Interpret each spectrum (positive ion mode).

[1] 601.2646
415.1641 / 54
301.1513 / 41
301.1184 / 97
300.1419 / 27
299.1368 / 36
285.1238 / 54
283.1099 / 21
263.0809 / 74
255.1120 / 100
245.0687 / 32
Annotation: C33H37N4O7+; most likely C33H36N4O7 as [M+H]+. No structure assigned. Class: Tetrapyrroles and derivatives. Retention time: 3.8 min.
Peak assignments: 415.1641 C25H23N2O4+ loss of C8H14N2O3 | 301.1184 C16H17N2O4+ | 300.1419 C14H22NO6+ | 299.1368 C17H19N2O3+ | 285.1238 C16H17N2O3+ | 283.1099 C21H15O+ | 263.0809 C16H11N2O2+ | 255.1120 C15H15N2O2+ | 245.0687 C16H9N2O+

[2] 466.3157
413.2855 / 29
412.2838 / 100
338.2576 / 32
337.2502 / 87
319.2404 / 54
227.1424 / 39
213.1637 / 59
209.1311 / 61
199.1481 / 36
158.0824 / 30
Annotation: Tentative: glycocholic acid (C26H43NO6, [M+H]+), CC(CCC(=O)NCC(=O)O)C1CCC2C3C(O)CC4CC(O)CCC4(C)C3CC(O)C12C, or a close isomer. Retention time: 4.8 min.
Peak assignments: 412.2838 C26H38NO3+ loss of 3 H2O | 338.2576 C24H34O+• | 337.2502 C24H33O+ loss of C2H11NO5 | 319.2404 C24H31+ loss of C2H13NO6 | 227.1424 C16H19O+ | 213.1637 C16H21+ | 209.1311 C16H17+ | 199.1481 C15H19+

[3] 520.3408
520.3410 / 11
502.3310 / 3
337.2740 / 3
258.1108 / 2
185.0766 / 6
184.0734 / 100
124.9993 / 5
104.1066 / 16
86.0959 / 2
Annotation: lysophosphatidylcholine; LPC 18:2; C26H50NO7P; [M+H]+. Retention time: 6.3 min.
Peak assignments: 520.3410 C26H51NO7P+ precursor | 184.0734 C5H15NO4P+ | 124.9993 C2H6O4P+ | 104.1066 C5H14NO+

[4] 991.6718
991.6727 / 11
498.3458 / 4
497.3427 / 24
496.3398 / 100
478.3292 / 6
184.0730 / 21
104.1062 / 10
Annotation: Composition C48H101N2O14P2+; not identified further. Class: Glycerophospholipids. Retention time: 6.6 min.
Peak assignments: 991.6727 C48H101N2O14P2+ precursor | 184.0730 C5H15NO4P+ | 104.1062 C5H14NO+

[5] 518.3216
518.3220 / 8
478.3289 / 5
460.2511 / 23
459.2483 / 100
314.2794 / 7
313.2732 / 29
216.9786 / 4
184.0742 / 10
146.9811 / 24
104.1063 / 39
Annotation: Tentative: LPC 16:0 (C24H50NO7P, [M+Na]+). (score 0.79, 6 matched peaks). Retention time: 6.6 min.
Peak assignments: 518.3220 C24H50NNaO7P+ precursor | 459.2483 C21H41NaO7P+ loss of C3H9N | 313.2732 C19H37O3+ | 146.9811 C2H5NaO4P+ | 104.1063 C5H14NO+

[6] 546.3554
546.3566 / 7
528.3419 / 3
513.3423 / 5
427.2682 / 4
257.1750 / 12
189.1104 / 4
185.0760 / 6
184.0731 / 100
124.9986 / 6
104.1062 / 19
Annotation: Level 3: LPC 20:3 | C28H52NO7P | [M+H]+. Retention time: 6.6 min.
Peak assignments: 546.3566 C28H53NO7P+ precursor | 257.1750 C14H25O4+ | 189.1104 C9H17O4+ | 184.0731 C5H15NO4P+ | 124.9986 C2H6O4P+ | 104.1062 C5H14NO+

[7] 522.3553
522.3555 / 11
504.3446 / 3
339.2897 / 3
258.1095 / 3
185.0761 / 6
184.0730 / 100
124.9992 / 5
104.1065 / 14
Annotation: [M+H]+ of LPC 18:1, C26H52NO7P (rule-based lipid annotation). The chain is known only by its carbons and double bonds. Retention time: 6.7 min.
Peak assignments: 522.3555 C26H53NO7P+ precursor | 184.0730 C5H15NO4P+ | 124.9992 C2H6O4P+ | 104.1065 C5H14NO+

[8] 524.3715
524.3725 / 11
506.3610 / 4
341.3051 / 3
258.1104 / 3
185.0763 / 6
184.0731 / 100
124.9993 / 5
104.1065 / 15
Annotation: Lipid: LPC 18:0 (C26H54NO7P, [M+H]+). Retention time: 7.2 min.
Peak assignments: 524.3725 C26H55NO7P+ precursor | 184.0731 C5H15NO4P+ | 124.9993 C2H6O4P+ | 104.1065 C5H14NO+

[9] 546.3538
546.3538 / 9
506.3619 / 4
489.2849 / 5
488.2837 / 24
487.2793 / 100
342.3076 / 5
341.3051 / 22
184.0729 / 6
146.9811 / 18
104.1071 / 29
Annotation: C26H54NO7P, seen as [M+Na]+: LPC 18:0. Compound class: lysophosphatidylcholine. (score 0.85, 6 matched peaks). Retention time: 7.3 min.
Peak assignments: 546.3538 C26H54NNaO7P+ precursor | 487.2793 C23H45NaO7P+ loss of C3H9N | 341.3051 C21H41O3+ | 146.9811 C2H5NaO4P+ | 104.1071 C5H14NO+

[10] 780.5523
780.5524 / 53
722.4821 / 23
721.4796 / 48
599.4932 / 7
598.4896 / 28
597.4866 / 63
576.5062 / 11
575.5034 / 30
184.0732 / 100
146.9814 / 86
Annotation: Composition C42H80NNaO8P+; not identified further. Retention time: 7.9 min.
Peak assignments: 780.5524 C42H80NNaO8P+ precursor | 721.4796 C39H71NaO8P+ loss of C3H9N | 146.9814 C2H5NaO4P+

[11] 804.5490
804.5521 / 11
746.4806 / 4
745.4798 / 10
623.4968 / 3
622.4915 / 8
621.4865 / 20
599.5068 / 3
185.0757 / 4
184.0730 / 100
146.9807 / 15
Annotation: Lipid PC 38:7 (C46H78NO8P, [M+H]+); chains and positions are not fixed. Retention time: 8.8 min.
Peak assignments: 804.5521 C46H79NO8P+ precursor | 745.4798 C43H70O8P+ loss of C3H9N | 184.0730 C5H15NO4P+

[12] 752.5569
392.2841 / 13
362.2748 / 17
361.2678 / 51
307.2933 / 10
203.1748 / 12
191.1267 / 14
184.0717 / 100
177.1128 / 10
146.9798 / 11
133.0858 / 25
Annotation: Composition C43H79NO7P+; not identified further. Class: Glycerophospholipids. Retention time: 9.0 min.
Peak assignments: 191.1267 C9H19O4+ | 184.0717 C5H15NO4P+

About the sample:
Species: Homo sapiens
Instrument: maXis
Sample metadata: material: plasma
Data set: S aureus infection biomarkers
Tags: GNPS, Metabolomics, plasma, human
